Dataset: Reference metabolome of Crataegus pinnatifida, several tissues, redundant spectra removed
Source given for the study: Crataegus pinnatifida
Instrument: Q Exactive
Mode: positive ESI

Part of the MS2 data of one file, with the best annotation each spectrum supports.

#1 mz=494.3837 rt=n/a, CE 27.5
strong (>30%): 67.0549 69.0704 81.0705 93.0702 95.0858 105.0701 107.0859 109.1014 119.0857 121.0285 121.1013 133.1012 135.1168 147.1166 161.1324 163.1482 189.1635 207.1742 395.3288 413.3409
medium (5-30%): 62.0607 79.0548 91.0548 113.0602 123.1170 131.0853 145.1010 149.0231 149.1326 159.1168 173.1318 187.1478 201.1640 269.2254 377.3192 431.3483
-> Ion formula C29H52NO5+; adduct and structure open.
Assigned peaks: 67.0549 C5H7+ | 69.0704 C5H9+ | 79.0548 C6H7+ | 81.0705 C6H9+ | 91.0548 C7H7+ | 93.0702 C7H9+ | 95.0858 C7H11+ | 105.0701 C8H9+ | 107.0859 C8H11+ | 109.1014 C8H13+ | 113.0602 C6H9O2+ | 119.0857 C9H11+ | 121.0285 C7H5O2+ | 121.1013 C9H13+ | 123.1170 C9H15+ | 131.0853 C10H11+ | 133.1012 C10H13+ | 135.1168 C10H15+ | 145.1010 C11H13+ | 147.1166 C11H15+ | 149.0231 C8H5O3+ | 149.1326 C11H17+ | 159.1168 C12H15+ | 161.1324 C12H17+ | 163.1482 C12H19+ | 173.1318 C13H17+ | 187.1478 C14H19+ | 189.1635 C14H21+ | 201.1640 C15H21+ | 207.1742 C14H23O+ | 413.3409 C28H45O2+ (CH7NO3 lost)

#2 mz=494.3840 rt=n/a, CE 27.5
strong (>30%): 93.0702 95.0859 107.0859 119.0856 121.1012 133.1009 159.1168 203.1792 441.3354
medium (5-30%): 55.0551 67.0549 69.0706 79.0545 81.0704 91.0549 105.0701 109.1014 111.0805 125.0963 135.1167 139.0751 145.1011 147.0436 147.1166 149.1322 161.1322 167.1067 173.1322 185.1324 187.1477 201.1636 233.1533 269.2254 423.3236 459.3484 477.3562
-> Level 3: related to the [M+NH4]+ ion of alisol A 24-acetate, CC(=O)OC(C(O)CC(C)C1=C2CC(O)C3C4(C)CCC(=O)C(C)(C)C4CCC3(C)C2(C)CC1)C(C)(C)O, with -C3H4O (-56.0262 Da). (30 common, 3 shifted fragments) Formula C29H48O5, [M+NH4]+. The link is tentative.
Assigned peaks: 55.0551 C4H7+ | 67.0549 C5H7+ | 69.0706 C5H9+ | 79.0545 C6H7+ | 81.0704 C6H9+ | 91.0549 C7H7+ | 93.0702 C7H9+ | 95.0859 C7H11+ | 105.0701 C8H9+ | 107.0859 C8H11+ | 109.1014 C8H13+ | 119.0856 C9H11+ | 121.1012 C9H13+ | 125.0963 C8H13O+ | 133.1009 C10H13+ | 135.1167 C10H15+ | 145.1011 C11H13+ | 147.1166 C11H15+ | 149.1322 C11H17+ | 159.1168 C12H15+ | 161.1322 C12H17+ | 173.1322 C13H17+ | 185.1324 C14H17+ | 187.1477 C14H19+ | 201.1636 C15H21+ | 441.3354 C29H45O3+ (2 H2O + NH3 lost) | 459.3484 C29H47O4+ (H2O + NH3 lost)

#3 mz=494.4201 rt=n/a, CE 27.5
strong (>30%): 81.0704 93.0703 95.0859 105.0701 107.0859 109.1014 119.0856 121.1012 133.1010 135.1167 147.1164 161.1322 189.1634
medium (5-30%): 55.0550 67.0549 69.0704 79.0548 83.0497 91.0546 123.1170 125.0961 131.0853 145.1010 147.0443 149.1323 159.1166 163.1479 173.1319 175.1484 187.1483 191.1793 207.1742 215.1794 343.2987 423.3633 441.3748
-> Ion formula C30H56NO4+; adduct and structure open. Likely class: Prenol lipids.
Assigned peaks: 55.0550 C4H7+ | 67.0549 C5H7+ | 69.0704 C5H9+ | 79.0548 C6H7+ | 81.0704 C6H9+ | 83.0497 C5H7O+ | 91.0546 C7H7+ | 93.0703 C7H9+ | 95.0859 C7H11+ | 105.0701 C8H9+ | 107.0859 C8H11+ | 109.1014 C8H13+ | 119.0856 C9H11+ | 121.1012 C9H13+ | 123.1170 C9H15+ | 125.0961 C8H13O+ | 131.0853 C10H11+ | 133.1010 C10H13+ | 135.1167 C10H15+ | 145.1010 C11H13+ | 147.0443 C9H7O2+ | 147.1164 C11H15+ | 149.1323 C11H17+ | 159.1166 C12H15+ | 161.1322 C12H17+ | 163.1479 C12H19+ | 173.1319 C13H17+ | 175.1484 C13H19+ | 187.1483 C14H19+ | 189.1634 C14H21+ | 191.1793 C14H23+ | 207.1742 C14H23O+ | 215.1794 C16H23+ | 423.3633 C30H47O+ (H9NO3 lost)

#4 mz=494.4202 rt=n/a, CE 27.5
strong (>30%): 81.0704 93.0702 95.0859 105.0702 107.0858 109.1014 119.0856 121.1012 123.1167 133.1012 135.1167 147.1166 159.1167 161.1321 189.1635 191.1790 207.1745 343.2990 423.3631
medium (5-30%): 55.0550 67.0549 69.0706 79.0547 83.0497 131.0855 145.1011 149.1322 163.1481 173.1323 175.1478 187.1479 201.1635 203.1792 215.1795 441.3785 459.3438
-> Ion formula C30H56NO4+; adduct and structure open. Likely class: Prenol lipids.
Assigned peaks: 55.0550 C4H7+ | 67.0549 C5H7+ | 69.0706 C5H9+ | 79.0547 C6H7+ | 81.0704 C6H9+ | 83.0497 C5H7O+ | 93.0702 C7H9+ | 95.0859 C7H11+ | 105.0702 C8H9+ | 107.0858 C8H11+ | 109.1014 C8H13+ | 119.0856 C9H11+ | 121.1012 C9H13+ | 123.1167 C9H15+ | 131.0855 C10H11+ | 133.1012 C10H13+ | 135.1167 C10H15+ | 145.1011 C11H13+ | 147.1166 C11H15+ | 149.1322 C11H17+ | 159.1167 C12H15+ | 161.1321 C12H17+ | 163.1481 C12H19+ | 173.1323 C13H17+ | 175.1478 C13H19+ | 187.1479 C14H19+ | 189.1635 C14H21+ | 191.1790 C14H23+ | 201.1635 C15H21+ | 203.1792 C15H23+ | 207.1745 C14H23O+ | 215.1795 C16H23+ | 423.3631 C30H47O+ (H9NO3 lost)

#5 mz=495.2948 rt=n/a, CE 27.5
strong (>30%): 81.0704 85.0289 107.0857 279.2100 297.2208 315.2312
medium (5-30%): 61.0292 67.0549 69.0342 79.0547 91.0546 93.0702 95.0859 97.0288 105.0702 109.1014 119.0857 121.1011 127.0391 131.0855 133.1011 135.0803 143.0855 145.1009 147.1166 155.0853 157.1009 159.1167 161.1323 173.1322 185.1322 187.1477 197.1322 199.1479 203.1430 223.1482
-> Ion formula C27H43O8+; adduct and structure open.
Assigned peaks: 61.0292 C2H5O2+ | 67.0549 C5H7+ | 69.0342 C4H5O+ | 79.0547 C6H7+ | 81.0704 C6H9+ | 85.0289 C4H5O2+ | 91.0546 C7H7+ | 93.0702 C7H9+ | 95.0859 C7H11+ | 97.0288 C5H5O2+ | 105.0702 C8H9+ | 107.0857 C8H11+ | 109.1014 C8H13+ | 119.0857 C9H11+ | 121.1011 C9H13+ | 127.0391 C6H7O3+ | 131.0855 C10H11+ | 133.1011 C10H13+ | 135.0803 C9H11O+ | 143.0855 C11H11+ | 145.1009 C11H13+ | 147.1166 C11H15+ | 155.0853 C12H11+ | 157.1009 C12H13+ | 159.1167 C12H15+ | 161.1323 C12H17+ | 173.1322 C13H17+ | 185.1322 C14H17+ | 187.1477 C14H19+ | 197.1322 C15H17+ | 199.1479 C15H19+ | 203.1430 C14H19O+ | 223.1482 C17H19+ | 297.2208 C21H29O+ | 315.2312 C21H31O2+

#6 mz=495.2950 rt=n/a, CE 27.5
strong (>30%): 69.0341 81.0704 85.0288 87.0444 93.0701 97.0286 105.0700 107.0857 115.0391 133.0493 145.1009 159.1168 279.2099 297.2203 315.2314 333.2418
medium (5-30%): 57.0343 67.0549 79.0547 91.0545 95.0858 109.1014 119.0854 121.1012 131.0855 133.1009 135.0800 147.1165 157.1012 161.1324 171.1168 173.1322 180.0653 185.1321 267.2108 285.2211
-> Ion formula C27H43O8+; adduct and structure open.
Assigned peaks: 57.0343 C3H5O+ | 67.0549 C5H7+ | 69.0341 C4H5O+ | 79.0547 C6H7+ | 81.0704 C6H9+ | 85.0288 C4H5O2+ | 87.0444 C4H7O2+ | 91.0545 C7H7+ | 93.0701 C7H9+ | 95.0858 C7H11+ | 97.0286 C5H5O2+ | 105.0700 C8H9+ | 107.0857 C8H11+ | 109.1014 C8H13+ | 115.0391 C5H7O3+ | 119.0854 C9H11+ | 121.1012 C9H13+ | 131.0855 C10H11+ | 133.0493 C5H9O4+ | 133.1009 C10H13+ | 135.0800 C9H11O+ | 145.1009 C11H13+ | 147.1165 C11H15+ | 157.1012 C12H13+ | 159.1168 C12H15+ | 161.1324 C12H17+ | 171.1168 C13H15+ | 173.1322 C13H17+ | 185.1321 C14H17+ | 267.2108 C20H27+ | 285.2211 C20H29O+ | 315.2314 C21H31O2+ | 333.2418 C21H33O3+

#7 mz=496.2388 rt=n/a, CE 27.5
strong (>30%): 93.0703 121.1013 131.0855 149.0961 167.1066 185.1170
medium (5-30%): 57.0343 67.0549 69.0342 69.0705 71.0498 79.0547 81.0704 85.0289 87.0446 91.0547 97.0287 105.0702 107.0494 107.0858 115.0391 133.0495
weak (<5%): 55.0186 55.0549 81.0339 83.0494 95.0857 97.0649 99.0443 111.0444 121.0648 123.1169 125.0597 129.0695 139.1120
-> C21H38NO12+; most likely C21H34O12 as [M+NH4]+. No structure assigned.
Assigned peaks: 55.0549 C4H7+ | 57.0343 C3H5O+ | 67.0549 C5H7+ | 69.0342 C4H5O+ | 69.0705 C5H9+ | 71.0498 C4H7O+ | 79.0547 C6H7+ | 81.0704 C6H9+ | 85.0289 C4H5O2+ | 87.0446 C4H7O2+ | 91.0547 C7H7+ | 93.0703 C7H9+ | 95.0857 C7H11+ | 97.0287 C5H5O2+ | 97.0649 C6H9O+ | 99.0443 C5H7O2+ | 105.0702 C8H9+ | 107.0494 C7H7O+ | 107.0858 C8H11+ | 115.0391 C5H7O3+ | 121.1013 C9H13+ | 131.0855 C10H11+ | 133.0495 C5H9O4+ | 149.0961 C10H13O+ | 167.1066 C10H15O2+ | 185.1170 C10H17O3+

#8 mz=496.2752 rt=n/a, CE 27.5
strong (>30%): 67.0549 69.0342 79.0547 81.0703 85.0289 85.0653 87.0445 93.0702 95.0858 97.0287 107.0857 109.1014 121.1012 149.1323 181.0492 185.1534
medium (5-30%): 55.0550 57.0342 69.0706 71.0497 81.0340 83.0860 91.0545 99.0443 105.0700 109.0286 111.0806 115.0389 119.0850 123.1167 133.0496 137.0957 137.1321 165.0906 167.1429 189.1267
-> C22H42NO11+; most likely C22H38O11 as [M+NH4]+. No structure assigned. Likely class: Fatty Acyls.
Assigned peaks: 55.0550 C4H7+ | 57.0342 C3H5O+ | 67.0549 C5H7+ | 69.0342 C4H5O+ | 69.0706 C5H9+ | 71.0497 C4H7O+ | 79.0547 C6H7+ | 81.0340 C5H5O+ | 81.0703 C6H9+ | 83.0860 C6H11+ | 85.0289 C4H5O2+ | 85.0653 C5H9O+ | 87.0445 C4H7O2+ | 91.0545 C7H7+ | 93.0702 C7H9+ | 95.0858 C7H11+ | 97.0287 C5H5O2+ | 99.0443 C5H7O2+ | 105.0700 C8H9+ | 107.0857 C8H11+ | 109.0286 C6H5O2+ | 109.1014 C8H13+ | 111.0806 C7H11O+ | 115.0389 C5H7O3+ | 119.0850 C9H11+ | 121.1012 C9H13+ | 123.1167 C9H15+ | 133.0496 C5H9O4+ | 137.0957 C9H13O+ | 137.1321 C10H17+ | 149.1323 C11H17+ | 165.0906 C10H13O2+ | 167.1429 C11H19O+ | 181.0492 C9H9O4+ | 185.1534 C11H21O2+ | 189.1267 C13H17O+

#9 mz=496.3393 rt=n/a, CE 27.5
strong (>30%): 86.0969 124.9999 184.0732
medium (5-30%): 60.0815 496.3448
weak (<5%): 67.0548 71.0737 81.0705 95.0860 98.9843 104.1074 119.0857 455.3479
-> [M+H]+ of LPC 16:0, C24H50NO7P (rule-based lipid annotation). Branching and the place of the chain on the backbone are not determined.
Assigned peaks: 60.0815 C3H10N+ | 86.0969 C5H12N+ | 124.9999 C2H6O4P+ | 184.0732 C5H15NO4P+ | 496.3448 precursor

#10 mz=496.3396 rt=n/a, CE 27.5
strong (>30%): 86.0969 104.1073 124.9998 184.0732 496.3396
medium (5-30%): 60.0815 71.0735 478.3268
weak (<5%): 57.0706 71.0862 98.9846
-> LPC 16:0, C24H50NO7P, [M+H]+; lysophosphatidylcholine by its class-specific fragments.
Assigned peaks: 57.0706 C4H9+ | 60.0815 C3H10N+ | 71.0862 C5H11+ | 86.0969 C5H12N+ | 98.9846 H4O4P+ | 104.1073 C5H14NO+ | 124.9998 C2H6O4P+ | 184.0732 C5H15NO4P+ | 496.3396 precursor

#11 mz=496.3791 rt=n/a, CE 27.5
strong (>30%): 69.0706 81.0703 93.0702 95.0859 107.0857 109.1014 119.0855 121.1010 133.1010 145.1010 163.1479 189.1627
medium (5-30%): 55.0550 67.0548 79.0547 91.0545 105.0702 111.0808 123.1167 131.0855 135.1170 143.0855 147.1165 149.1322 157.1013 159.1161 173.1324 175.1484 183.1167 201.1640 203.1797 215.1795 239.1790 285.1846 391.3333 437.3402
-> Ion formula C32H50NO3+; adduct and structure open. Likely class: Prenol lipids.
Assigned peaks: 55.0550 C4H7+ | 67.0548 C5H7+ | 69.0706 C5H9+ | 79.0547 C6H7+ | 81.0703 C6H9+ | 91.0545 C7H7+ | 93.0702 C7H9+ | 95.0859 C7H11+ | 105.0702 C8H9+ | 107.0857 C8H11+ | 109.1014 C8H13+ | 111.0808 C7H11O+ | 119.0855 C9H11+ | 121.1010 C9H13+ | 123.1167 C9H15+ | 131.0855 C10H11+ | 133.1010 C10H13+ | 135.1170 C10H15+ | 143.0855 C11H11+ | 145.1010 C11H13+ | 147.1165 C11H15+ | 149.1322 C11H17+ | 157.1013 C12H13+ | 159.1161 C12H15+ | 163.1479 C12H19+ | 173.1324 C13H17+ | 175.1484 C13H19+ | 183.1167 C14H15+ | 201.1640 C15H21+ | 203.1797 C15H23+ | 215.1795 C16H23+ | 239.1790 C18H23+ | 285.1846 C19H25O2+ | 437.3402 C30H45O2+ (C2H5NO lost)

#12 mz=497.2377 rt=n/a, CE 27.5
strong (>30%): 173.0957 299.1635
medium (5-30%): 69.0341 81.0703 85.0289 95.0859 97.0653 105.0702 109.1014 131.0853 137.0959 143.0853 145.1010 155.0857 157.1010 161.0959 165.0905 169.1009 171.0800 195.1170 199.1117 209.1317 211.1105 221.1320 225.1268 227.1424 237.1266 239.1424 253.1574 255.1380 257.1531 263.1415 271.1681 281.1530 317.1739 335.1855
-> Ion formula C25H37O10+; adduct and structure open.
Assigned peaks: 69.0341 C4H5O+ | 81.0703 C6H9+ | 85.0289 C4H5O2+ | 95.0859 C7H11+ | 97.0653 C6H9O+ | 105.0702 C8H9+ | 109.1014 C8H13+ | 131.0853 C10H11+ | 137.0959 C9H13O+ | 143.0853 C11H11+ | 145.1010 C11H13+ | 155.0857 C12H11+ | 157.1010 C12H13+ | 161.0959 C11H13O+ | 165.0905 C10H13O2+ | 169.1009 C13H13+ | 171.0800 C12H11O+ | 173.0957 C12H13O+ | 195.1170 C15H15+ | 199.1117 C14H15O+ | 209.1317 C16H17+ | 221.1320 C17H17+ | 225.1268 C16H17O+ | 227.1424 C16H19O+ | 237.1266 C17H17O+ | 239.1424 C17H19O+ | 255.1380 C17H19O2+ | 257.1531 C17H21O2+ | 299.1635 C19H23O3+ | 335.1855 C19H27O5+

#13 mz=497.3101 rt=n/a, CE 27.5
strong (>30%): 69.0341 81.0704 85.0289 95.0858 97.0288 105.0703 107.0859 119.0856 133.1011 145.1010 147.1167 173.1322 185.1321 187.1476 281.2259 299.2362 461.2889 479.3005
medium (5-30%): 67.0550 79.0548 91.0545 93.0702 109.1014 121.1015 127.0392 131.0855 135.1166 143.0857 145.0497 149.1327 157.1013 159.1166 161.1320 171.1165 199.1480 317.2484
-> Ion formula C27H45O8+; adduct and structure open. Likely class: Steroids and steroid derivatives.
Assigned peaks: 67.0550 C5H7+ | 69.0341 C4H5O+ | 79.0548 C6H7+ | 81.0704 C6H9+ | 85.0289 C4H5O2+ | 91.0545 C7H7+ | 93.0702 C7H9+ | 95.0858 C7H11+ | 97.0288 C5H5O2+ | 105.0703 C8H9+ | 107.0859 C8H11+ | 109.1014 C8H13+ | 119.0856 C9H11+ | 121.1015 C9H13+ | 127.0392 C6H7O3+ | 131.0855 C10H11+ | 133.1011 C10H13+ | 135.1166 C10H15+ | 143.0857 C11H11+ | 145.0497 C6H9O4+ | 145.1010 C11H13+ | 147.1167 C11H15+ | 149.1327 C11H17+ | 157.1013 C12H13+ | 159.1166 C12H15+ | 161.1320 C12H17+ | 171.1165 C13H15+ | 173.1322 C13H17+ | 185.1321 C14H17+ | 187.1476 C14H19+ | 199.1480 C15H19+ | 299.2362 C21H31O+ | 317.2484 C21H33O2+ | 461.2889 C27H41O6+ (2 H2O lost) | 479.3005 C27H43O7+ (H2O lost)

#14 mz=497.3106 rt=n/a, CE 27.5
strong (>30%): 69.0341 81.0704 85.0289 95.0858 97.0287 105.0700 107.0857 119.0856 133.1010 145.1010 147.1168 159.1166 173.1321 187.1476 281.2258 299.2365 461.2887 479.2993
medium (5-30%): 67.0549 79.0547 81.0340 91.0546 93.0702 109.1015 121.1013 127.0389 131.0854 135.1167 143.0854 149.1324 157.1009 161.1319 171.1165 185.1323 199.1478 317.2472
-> C27H45O8+; most likely C27H44O8 as [M+H]+. No structure assigned. Likely class: Steroids and steroid derivatives.
Assigned peaks: 67.0549 C5H7+ | 69.0341 C4H5O+ | 79.0547 C6H7+ | 81.0340 C5H5O+ | 81.0704 C6H9+ | 85.0289 C4H5O2+ | 91.0546 C7H7+ | 93.0702 C7H9+ | 95.0858 C7H11+ | 97.0287 C5H5O2+ | 105.0700 C8H9+ | 107.0857 C8H11+ | 109.1015 C8H13+ | 119.0856 C9H11+ | 121.1013 C9H13+ | 127.0389 C6H7O3+ | 131.0854 C10H11+ | 133.1010 C10H13+ | 135.1167 C10H15+ | 143.0854 C11H11+ | 145.1010 C11H13+ | 147.1168 C11H15+ | 149.1324 C11H17+ | 157.1009 C12H13+ | 159.1166 C12H15+ | 161.1319 C12H17+ | 171.1165 C13H15+ | 173.1321 C13H17+ | 185.1323 C14H17+ | 187.1476 C14H19+ | 199.1478 C15H19+ | 299.2365 C21H31O+ | 317.2472 C21H33O2+ | 461.2887 C27H41O6+ (2 H2O lost) | 479.2993 C27H43O7+ (H2O lost)

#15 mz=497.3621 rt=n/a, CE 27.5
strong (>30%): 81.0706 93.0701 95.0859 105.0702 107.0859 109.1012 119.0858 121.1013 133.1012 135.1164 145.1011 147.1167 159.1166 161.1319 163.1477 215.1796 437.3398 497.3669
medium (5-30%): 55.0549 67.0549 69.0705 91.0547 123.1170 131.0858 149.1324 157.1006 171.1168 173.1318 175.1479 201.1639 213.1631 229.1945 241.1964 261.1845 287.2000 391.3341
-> Neutral formula C32H50O5 ([M+H-H2O]+); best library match 3-O-acetyl-11-hydroxy-beta-boswellic acid, SMILES CC(=O)OC1CCC2(C)C(CCC3(C)C2C(O)C=C2C4C(C)C(C)CCC4(C)CCC23C)C1(C)C(=O)O. Compound class: Prenol lipids.
Assigned peaks: 55.0549 C4H7+ | 67.0549 C5H7+ | 69.0705 C5H9+ | 81.0706 C6H9+ | 91.0547 C7H7+ | 93.0701 C7H9+ | 95.0859 C7H11+ | 105.0702 C8H9+ | 107.0859 C8H11+ | 109.1012 C8H13+ | 119.0858 C9H11+ | 121.1013 C9H13+ | 123.1170 C9H15+ | 131.0858 C10H11+ | 133.1012 C10H13+ | 135.1164 C10H15+ | 145.1011 C11H13+ | 147.1167 C11H15+ | 149.1324 C11H17+ | 157.1006 C12H13+ | 159.1166 C12H15+ | 161.1319 C12H17+ | 163.1477 C12H19+ | 171.1168 C13H15+ | 173.1318 C13H17+ | 175.1479 C13H19+ | 213.1631 C16H21+ | 497.3669 precursor

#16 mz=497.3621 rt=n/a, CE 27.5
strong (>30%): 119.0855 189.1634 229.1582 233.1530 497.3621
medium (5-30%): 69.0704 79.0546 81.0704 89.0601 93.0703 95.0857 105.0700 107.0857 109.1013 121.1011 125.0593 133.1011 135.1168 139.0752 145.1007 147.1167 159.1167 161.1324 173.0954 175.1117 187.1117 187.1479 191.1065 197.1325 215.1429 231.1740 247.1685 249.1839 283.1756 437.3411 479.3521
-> Ion formula C32H49O4+; adduct and structure open.
Assigned peaks: 69.0704 C5H9+ | 79.0546 C6H7+ | 81.0704 C6H9+ | 93.0703 C7H9+ | 95.0857 C7H11+ | 105.0700 C8H9+ | 107.0857 C8H11+ | 109.1013 C8H13+ | 119.0855 C9H11+ | 121.1011 C9H13+ | 125.0593 C7H9O2+ | 133.1011 C10H13+ | 135.1168 C10H15+ | 139.0752 C8H11O2+ | 145.1007 C11H13+ | 147.1167 C11H15+ | 159.1167 C12H15+ | 161.1324 C12H17+ | 173.0954 C12H13O+ | 175.1117 C12H15O+ | 187.1117 C13H15O+ | 187.1479 C14H19+ | 189.1634 C14H21+ | 191.1065 C12H15O2+ | 197.1325 C15H17+ | 215.1429 C15H19O+ | 229.1582 C16H21O+ | 231.1740 C16H23O+ | 233.1530 C15H21O2+ | 247.1685 C16H23O2+ | 437.3411 C30H45O2+ (C2H4O2 lost) | 479.3521 C32H47O3+ (H2O lost) | 497.3621 precursor

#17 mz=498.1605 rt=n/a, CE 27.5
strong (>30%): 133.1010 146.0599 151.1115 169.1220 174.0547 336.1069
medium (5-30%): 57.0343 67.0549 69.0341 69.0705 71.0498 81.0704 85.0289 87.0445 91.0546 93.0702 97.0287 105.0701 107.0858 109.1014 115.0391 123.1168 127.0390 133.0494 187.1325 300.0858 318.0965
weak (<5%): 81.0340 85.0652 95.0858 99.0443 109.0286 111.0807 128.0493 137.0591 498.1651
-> Ion formula C22H28NO12+; adduct and structure open.
Assigned peaks: 57.0343 C3H5O+ | 67.0549 C5H7+ | 69.0341 C4H5O+ | 69.0705 C5H9+ | 71.0498 C4H7O+ | 81.0704 C6H9+ | 85.0289 C4H5O2+ | 87.0445 C4H7O2+ | 91.0546 C7H7+ | 93.0702 C7H9+ | 95.0858 C7H11+ | 97.0287 C5H5O2+ | 99.0443 C5H7O2+ | 105.0701 C8H9+ | 107.0858 C8H11+ | 109.1014 C8H13+ | 111.0807 C7H11O+ | 115.0391 C5H7O3+ | 123.1168 C9H15+ | 127.0390 C6H7O3+ | 128.0493 C9H6N+ | 133.0494 C5H9O4+ | 133.1010 C10H13+ | 146.0599 C9H8NO+ | 151.1115 C10H15O+ | 169.1220 C10H17O2+ | 174.0547 C10H8NO2+ | 187.1325 C10H19O3+ | 318.0965 C16H16NO6+ | 336.1069 C16H18NO7+ | 498.1651 precursor

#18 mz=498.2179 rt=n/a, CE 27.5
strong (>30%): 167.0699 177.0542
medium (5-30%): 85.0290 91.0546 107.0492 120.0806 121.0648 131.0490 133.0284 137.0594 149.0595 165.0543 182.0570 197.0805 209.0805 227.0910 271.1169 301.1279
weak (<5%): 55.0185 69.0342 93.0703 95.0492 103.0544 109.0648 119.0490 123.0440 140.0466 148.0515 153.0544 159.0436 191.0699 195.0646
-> C20H36NO13+; most likely C20H32O13 as [M+NH4]+. No structure assigned.
Assigned peaks: 85.0290 C4H5O2+ | 91.0546 C7H7+ | 103.0544 C8H7+ | 107.0492 C7H7O+ | 121.0648 C8H9O+ | 131.0490 C9H7O+ | 133.0284 C8H5O2+ | 137.0594 C8H9O2+ | 149.0595 C9H9O2+ | 153.0544 C8H9O3+ | 159.0436 C10H7O2+ | 165.0543 C9H9O3+ | 167.0699 C9H11O3+ | 177.0542 C10H9O3+ | 182.0570 C9H10O4+• | 197.0805 C10H13O4+ | 209.0805 C11H13O4+ | 227.0910 C11H15O5+ | 271.1169 C13H19O6+ | 301.1279 C14H21O7+
